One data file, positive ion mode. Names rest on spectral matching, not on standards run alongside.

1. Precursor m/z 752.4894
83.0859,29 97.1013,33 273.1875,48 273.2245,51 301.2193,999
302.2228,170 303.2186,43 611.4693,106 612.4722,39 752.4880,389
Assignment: Unknown. Eluted at 16.3 min.

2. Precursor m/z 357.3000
81.0701,213(C6H9+) 83.0858,246(C6H11+) 95.0856,330(C7H11+) 97.1015,226(C7H13+) 109.1013,237(C8H13+)
121.1014,291(C9H13+) 135.1169,259(C10H15+) 247.2420,361(C18H31+) 265.2527,999(C18H33O+ (C3H8O3 lost)) 339.2896,530(C21H39O3+ (H2O lost))
Assignment: Lipid MG 18:1 (C21H40O4, [M+H]+), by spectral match. Eluted at 16.0 min.

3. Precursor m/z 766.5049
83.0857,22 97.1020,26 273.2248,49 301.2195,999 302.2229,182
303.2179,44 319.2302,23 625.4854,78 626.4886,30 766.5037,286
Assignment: Unassigned. Eluted at 16.8 min.

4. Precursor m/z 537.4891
81.0702,99(C6H9+) 83.0858,104(C6H11+) 95.0859,150(C7H11+) 97.1015,122(C7H13+) 121.1010,141(C9H13+)
135.1167,141(C10H15+) 233.2269,204(C17H29+) 251.2368,999(C17H31O+) 252.2405,147 269.2476,559(C17H33O2+)
Assignment: The ion is C34H65O4+. Eluted at 16.3 min.

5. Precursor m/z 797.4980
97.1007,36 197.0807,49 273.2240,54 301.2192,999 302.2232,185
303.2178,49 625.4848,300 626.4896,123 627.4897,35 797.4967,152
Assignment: No confident match or formula. Eluted at 16.7 min.

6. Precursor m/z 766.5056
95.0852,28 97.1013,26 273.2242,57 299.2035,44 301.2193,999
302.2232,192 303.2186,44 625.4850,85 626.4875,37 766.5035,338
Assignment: No confident match or formula. Eluted at 16.8 min.

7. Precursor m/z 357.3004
81.0700,251(C6H9+) 83.0857,242(C6H11+) 95.0857,355(C7H11+) 97.1014,167(C7H13+) 109.1011,216(C8H13+)
121.1007,270(C9H13+) 135.1169,224(C10H15+) 247.2417,366(C18H31+) 265.2523,999(C18H33O+ (C3H8O3 lost)) 339.2891,567(C21H39O3+ (H2O lost))
Assignment: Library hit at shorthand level: MG 18:1 | C21H40O4 | [M+H]+. Double-bond position and branching are not determined. Eluted at 16.0 min.

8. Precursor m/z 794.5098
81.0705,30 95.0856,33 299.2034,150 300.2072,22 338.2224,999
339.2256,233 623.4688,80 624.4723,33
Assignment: No confident match or formula. Eluted at 16.2 min.

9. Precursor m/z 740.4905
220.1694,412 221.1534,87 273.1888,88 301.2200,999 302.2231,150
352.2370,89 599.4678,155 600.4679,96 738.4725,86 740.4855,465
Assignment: No confident match or formula. Eluted at 16.5 min.

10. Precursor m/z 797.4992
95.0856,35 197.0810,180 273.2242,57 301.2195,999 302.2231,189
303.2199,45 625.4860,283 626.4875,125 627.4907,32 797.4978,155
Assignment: No annotation. Eluted at 16.6 min.

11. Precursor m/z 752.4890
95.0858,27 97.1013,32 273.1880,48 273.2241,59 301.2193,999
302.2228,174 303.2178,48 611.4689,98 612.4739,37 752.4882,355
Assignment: Unassigned. Eluted at 16.3 min.

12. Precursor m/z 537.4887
81.0702,120(C6H9+) 83.0862,150(C6H11+) 95.0852,178(C7H11+) 97.1013,118(C7H13+) 121.1010,146(C9H13+)
135.1166,112(C10H15+) 233.2273,234 251.2369,999(C17H31O+) 252.2407,151 269.2480,548(C17H33O2+)
Assignment: The ion is C34H65O4+. Class: Fatty Acyls. Eluted at 16.3 min.

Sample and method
Organism or sample type: Pseudoalteromonas
Instrument: impact II
Sample metadata: material: bacterial culture from coral isolate; extract: dried (lyophilized) material
